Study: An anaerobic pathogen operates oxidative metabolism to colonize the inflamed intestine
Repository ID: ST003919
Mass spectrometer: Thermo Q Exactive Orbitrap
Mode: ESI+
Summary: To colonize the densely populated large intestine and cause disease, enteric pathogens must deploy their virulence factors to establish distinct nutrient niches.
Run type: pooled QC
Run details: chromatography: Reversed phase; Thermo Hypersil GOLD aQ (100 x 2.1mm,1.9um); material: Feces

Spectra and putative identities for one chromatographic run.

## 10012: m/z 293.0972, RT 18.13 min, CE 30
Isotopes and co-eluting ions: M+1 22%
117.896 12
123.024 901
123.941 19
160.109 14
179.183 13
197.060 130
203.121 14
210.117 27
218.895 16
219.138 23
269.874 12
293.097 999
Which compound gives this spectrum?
Likely formula C19H13FO2 ([M+H]+, ion C19H14FO2+). Class: Benzene and substituted derivatives. Confidence 0.98.
Annotated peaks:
293.097 precursor
197.060 C13H9O2+ loss of C6H5F
123.024 C7H4FO+
Possible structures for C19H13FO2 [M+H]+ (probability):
(2-fluorophenyl)-(4-phenoxyphenyl)methanone, O=C(c1ccc(Oc2ccccc2)cc1)c1ccccc1F (14%)
(4-fluorophenyl)-(4-phenoxyphenyl)methanone, O=C(c1ccc(F)cc1)c1ccc(Oc2ccccc2)cc1 (6%)
something else (80%)

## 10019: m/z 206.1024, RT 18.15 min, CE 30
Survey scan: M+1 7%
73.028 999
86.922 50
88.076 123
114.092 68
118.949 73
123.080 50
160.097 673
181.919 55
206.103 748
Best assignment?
Likely formula C8H15NO5 ([M+H]+, ion C8H16NO5+). Class: Carboxylic acids and derivatives. Confidence 0.88.
Annotated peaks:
206.103 precursor
160.097 C7H14NO3+ loss of CH2O2
114.092 C6H12NO+ loss of C2H4O4
88.076 C4H10NO+
73.028 C3H5O2+
Possible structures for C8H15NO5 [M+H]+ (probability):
O=COCCN(CCO)CCOC=O (in silico) (12%)
something else (88%)

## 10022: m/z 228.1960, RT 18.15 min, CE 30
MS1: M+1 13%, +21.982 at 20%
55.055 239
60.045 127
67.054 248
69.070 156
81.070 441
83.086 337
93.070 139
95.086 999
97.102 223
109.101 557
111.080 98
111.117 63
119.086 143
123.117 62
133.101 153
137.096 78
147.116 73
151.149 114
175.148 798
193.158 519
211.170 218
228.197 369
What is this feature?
Ion formula C13H26NO2+; adduct and structure open. Class: Fatty Acyls. Confidence 1.00.
Annotated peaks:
228.197 precursor
211.170 C13H23O2+ loss of NH3
193.158 C13H21O+ loss of H2O + NH3
175.148 C13H19+ loss of 2 H2O + NH3
151.149 C11H19+ loss of C2H7NO2
147.116 C11H15+ loss of C2H11NO2
133.101 C10H13+ loss of C3H13NO2
123.117 C9H15+
119.086 C9H11+
111.117 C8H15+
111.080 C7H11O+
109.101 C8H13+
97.102 C7H13+
95.086 C7H11+
93.070 C7H9+
83.086 C6H11+
81.070 C6H9+
69.070 C5H9+
67.054 C5H7+
60.045 C2H6NO+
55.055 C4H7+

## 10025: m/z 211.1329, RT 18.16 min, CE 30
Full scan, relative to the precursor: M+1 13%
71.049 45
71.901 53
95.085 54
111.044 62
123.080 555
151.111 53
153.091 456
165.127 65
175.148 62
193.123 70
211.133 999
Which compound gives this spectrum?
Likely formula C12H18O3 ([M+H]+, ion C12H19O3+). Confidence 0.80.
Annotated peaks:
211.133 precursor
193.123 C12H17O2+ loss of H2O
165.127 C11H17O+ loss of CH2O2
153.091 C9H13O2+ loss of C3H6O
151.111 C10H15O+ loss of C2H4O2
123.080 C8H11O+ loss of C4H8O2
111.044 C6H7O2+
95.085 C7H11+
71.049 C4H7O+

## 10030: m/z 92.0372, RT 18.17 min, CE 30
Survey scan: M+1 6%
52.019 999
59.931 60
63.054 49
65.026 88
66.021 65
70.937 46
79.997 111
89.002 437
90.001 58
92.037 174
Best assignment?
Not annotated.

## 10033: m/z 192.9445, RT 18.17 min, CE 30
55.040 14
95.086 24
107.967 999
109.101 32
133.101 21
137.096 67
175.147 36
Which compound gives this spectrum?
Not annotated.

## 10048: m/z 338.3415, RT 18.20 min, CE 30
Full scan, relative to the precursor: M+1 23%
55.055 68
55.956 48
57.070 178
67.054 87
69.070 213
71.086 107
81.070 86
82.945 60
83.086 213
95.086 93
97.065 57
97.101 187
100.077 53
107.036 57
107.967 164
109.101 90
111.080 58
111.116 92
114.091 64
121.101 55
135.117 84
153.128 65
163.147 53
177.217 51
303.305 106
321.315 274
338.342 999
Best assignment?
Level 3: C22H43NO | [M+H]+ | FA 22:1 amide or isomer.
Annotated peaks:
338.342 precursor
321.315 C22H41O+ loss of NH3
303.305 C22H39+ loss of H2O + NH3
163.147 C12H19+
135.117 C10H15+
121.101 C9H13+
111.116 C8H15+
111.080 C7H11O+
109.101 C8H13+
100.077 C5H10NO+
97.101 C7H13+
95.086 C7H11+
83.086 C6H11+
81.070 C6H9+
71.086 C5H11+
69.070 C5H9+
67.054 C5H7+
57.070 C4H9+
55.055 C4H7+

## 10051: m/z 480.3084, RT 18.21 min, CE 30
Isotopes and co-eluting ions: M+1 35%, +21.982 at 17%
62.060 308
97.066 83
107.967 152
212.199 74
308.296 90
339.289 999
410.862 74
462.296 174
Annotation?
lysophosphatidylethanolamine; LPE 18:1; C23H46NO7P; [M+H]+.
Annotated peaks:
339.289 C21H39O3+
308.296 C20H38NO+
97.066 C6H9O+
62.060 C2H8NO+

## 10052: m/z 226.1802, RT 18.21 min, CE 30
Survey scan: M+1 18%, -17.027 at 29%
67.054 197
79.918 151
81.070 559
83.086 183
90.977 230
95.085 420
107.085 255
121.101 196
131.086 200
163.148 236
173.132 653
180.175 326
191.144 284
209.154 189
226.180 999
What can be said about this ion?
Ion formula C13H24NO2+; adduct and structure open. Confidence 0.98.
Annotated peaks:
226.180 precursor
209.154 C13H21O2+ loss of NH3
191.144 C13H19O+ loss of H2O + NH3
180.175 C12H22N+ loss of CH2O2
173.132 C13H17+ loss of 2 H2O + NH3
163.148 C12H19+ loss of CH5NO2
131.086 C10H11+ loss of C3H13NO2
121.101 C9H13+
107.085 C8H11+
95.085 C7H11+
83.086 C6H11+
81.070 C6H9+
67.054 C5H7+

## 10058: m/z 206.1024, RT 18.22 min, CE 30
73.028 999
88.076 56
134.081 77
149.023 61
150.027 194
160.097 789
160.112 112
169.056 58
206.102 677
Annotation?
Likely formula C8H15NO5 ([M+H]+, ion C8H16NO5+). Confidence 0.87.
Annotated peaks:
206.102 precursor
160.097 C7H14NO3+ loss of CH2O2
134.081 C5H12NO3+ loss of C3H4O2
88.076 C4H10NO+
73.028 C3H5O2+
Possible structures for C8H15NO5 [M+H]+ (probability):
O=COCCN(CCO)CCOC=O (in silico) (12%)
something else (88%)

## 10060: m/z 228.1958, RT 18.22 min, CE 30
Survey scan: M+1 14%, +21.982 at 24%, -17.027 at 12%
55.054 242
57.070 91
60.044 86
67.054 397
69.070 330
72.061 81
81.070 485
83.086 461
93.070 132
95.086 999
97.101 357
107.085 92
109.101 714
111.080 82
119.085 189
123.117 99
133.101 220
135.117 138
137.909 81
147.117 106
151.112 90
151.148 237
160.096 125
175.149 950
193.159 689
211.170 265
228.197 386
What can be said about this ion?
Ion formula C13H26NO2+; adduct and structure open. Class: Fatty Acyls. Confidence 1.00.
Annotated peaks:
228.197 precursor
211.170 C13H23O2+ loss of NH3
193.159 C13H21O+ loss of H2O + NH3
175.149 C13H19+ loss of 2 H2O + NH3
151.148 C11H19+ loss of C2H7NO2
151.112 C10H15O+ loss of C3H11NO
147.117 C11H15+ loss of C2H11NO2
135.117 C10H15+ loss of C3H11NO2
133.101 C10H13+ loss of C3H13NO2
123.117 C9H15+
119.085 C9H11+
111.080 C7H11O+
109.101 C8H13+
107.085 C8H11+
97.101 C7H13+
95.086 C7H11+
93.070 C7H9+
83.086 C6H11+
81.070 C6H9+
69.070 C5H9+
67.054 C5H7+
60.044 C2H6NO+
57.070 C4H9+
55.054 C4H7+

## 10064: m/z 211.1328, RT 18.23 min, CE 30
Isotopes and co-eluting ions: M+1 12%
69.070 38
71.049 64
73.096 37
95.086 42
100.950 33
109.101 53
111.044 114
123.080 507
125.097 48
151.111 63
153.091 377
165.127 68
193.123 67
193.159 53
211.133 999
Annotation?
Ion formula C12H19O3+; adduct and structure open. Confidence 1.00.
Annotated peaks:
211.133 precursor
193.123 C12H17O2+ loss of H2O
165.127 C11H17O+ loss of CH2O2
153.091 C9H13O2+ loss of C3H6O
151.111 C10H15O+ loss of C2H4O2
125.097 C8H13O+ loss of C4H6O2
123.080 C8H11O+ loss of C4H8O2
111.044 C6H7O2+
109.101 C8H13+
95.086 C7H11+
71.049 C4H7O+
69.070 C5H9+

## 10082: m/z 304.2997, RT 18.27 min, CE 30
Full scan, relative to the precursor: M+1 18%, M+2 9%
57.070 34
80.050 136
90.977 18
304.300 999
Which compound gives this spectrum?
Cetylpyridinium, CCCCCCCCCCCCCCCC[n+]1ccccc1 or a close isomer (C21H38N, [M]+). Class: Pyridines and derivatives. Confidence 0.93.
Annotated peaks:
304.300 precursor
80.050 C5H6N+
57.070 C4H9+
Possible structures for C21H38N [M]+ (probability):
Cetylpyridinium, CCCCCCCCCCCCCCCC[n+]1ccccc1 (93%)
something else (7%)

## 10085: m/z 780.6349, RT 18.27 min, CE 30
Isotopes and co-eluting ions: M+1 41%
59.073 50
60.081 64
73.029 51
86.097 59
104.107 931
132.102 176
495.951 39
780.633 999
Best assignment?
Likely formula C46H86NO8 ([M]+, ion C46H86NO8+). Confidence 0.90.
Annotated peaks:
780.633 precursor
132.102 C6H14NO2+
104.107 C5H14NO+
86.097 C5H12N+
73.029 C3H5O2+
60.081 C3H10N+

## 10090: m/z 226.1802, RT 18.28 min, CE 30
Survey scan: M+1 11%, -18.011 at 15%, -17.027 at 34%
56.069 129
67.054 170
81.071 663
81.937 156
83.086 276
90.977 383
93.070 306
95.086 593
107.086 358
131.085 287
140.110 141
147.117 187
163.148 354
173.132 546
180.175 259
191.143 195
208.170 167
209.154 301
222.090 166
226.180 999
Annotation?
Ion formula C13H24NO2+; adduct and structure open. Confidence 1.00.
Annotated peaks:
226.180 precursor
209.154 C13H21O2+ loss of NH3
208.170 C13H22NO+ loss of H2O
191.143 C13H19O+ loss of H2O + NH3
180.175 C12H22N+ loss of CH2O2
173.132 C13H17+ loss of 2 H2O + NH3
163.148 C12H19+ loss of CH5NO2
147.117 C11H15+ loss of C2H9NO2
131.085 C10H11+ loss of C3H13NO2
107.086 C8H11+
95.086 C7H11+
93.070 C7H9+
83.086 C6H11+
81.071 C6H9+
67.054 C5H7+

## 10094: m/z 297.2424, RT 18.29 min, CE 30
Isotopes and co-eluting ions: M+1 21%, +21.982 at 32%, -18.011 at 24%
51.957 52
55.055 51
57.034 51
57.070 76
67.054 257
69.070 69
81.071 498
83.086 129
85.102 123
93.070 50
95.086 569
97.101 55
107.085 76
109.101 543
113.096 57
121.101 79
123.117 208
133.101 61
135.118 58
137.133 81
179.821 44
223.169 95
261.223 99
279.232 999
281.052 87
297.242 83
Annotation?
Ion formula C18H33O3+; adduct and structure open. Confidence 1.00.
Annotated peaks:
297.242 precursor
279.232 C18H31O2+ loss of H2O
223.169 C14H23O2+ loss of C4H10O
137.133 C10H17+
133.101 C10H13+
123.117 C9H15+
121.101 C9H13+
113.096 C7H13O+
109.101 C8H13+
107.085 C8H11+
97.101 C7H13+
95.086 C7H11+
93.070 C7H9+
85.102 C6H13+
83.086 C6H11+
81.071 C6H9+
69.070 C5H9+
67.054 C5H7+
57.070 C4H9+
57.034 C3H5O+
55.055 C4H7+

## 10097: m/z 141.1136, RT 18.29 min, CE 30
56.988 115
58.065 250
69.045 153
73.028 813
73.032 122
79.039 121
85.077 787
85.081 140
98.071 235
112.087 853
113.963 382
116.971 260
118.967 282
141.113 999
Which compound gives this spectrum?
Methenamine, C1N2CN3CN1CN(C2)C3; C6H12N4, [M+H]+. No standard was run. Class: Diazinanes. Confidence 0.90.
Annotated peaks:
141.113 precursor
112.087 C5H10N3+ loss of CH3N
98.071 C4H8N3+ loss of C2H5N
85.077 C4H9N2+ loss of C2H4N2
69.045 C3H5N2+ loss of C3H8N2
58.065 C3H8N+ loss of C3H5N3
Possible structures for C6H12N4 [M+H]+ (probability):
Methenamine, C1N2CN3CN1CN(C2)C3 (90%)
something else (10%)

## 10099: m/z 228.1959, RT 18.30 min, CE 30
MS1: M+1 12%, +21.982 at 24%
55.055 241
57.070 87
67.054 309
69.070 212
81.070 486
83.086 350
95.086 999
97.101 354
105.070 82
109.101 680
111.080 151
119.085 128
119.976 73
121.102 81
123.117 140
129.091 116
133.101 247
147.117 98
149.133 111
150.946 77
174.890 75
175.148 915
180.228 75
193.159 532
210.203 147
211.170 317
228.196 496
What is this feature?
Ion formula C13H26NO2+; adduct and structure open. Confidence 1.00.
Annotated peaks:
228.196 precursor
211.170 C13H23O2+ loss of NH3
193.159 C13H21O+ loss of H2O + NH3
175.148 C13H19+ loss of 2 H2O + NH3
149.133 C11H17+ loss of C2H9NO2
147.117 C11H15+ loss of C2H11NO2
133.101 C10H13+ loss of C3H13NO2
129.091 C7H13O2+ loss of C6H13N
123.117 C9H15+
121.102 C9H13+
119.085 C9H11+
111.080 C7H11O+
109.101 C8H13+
105.070 C8H9+
97.101 C7H13+
95.086 C7H11+
83.086 C6H11+
81.070 C6H9+
69.070 C5H9+
67.054 C5H7+
57.070 C4H9+
55.055 C4H7+
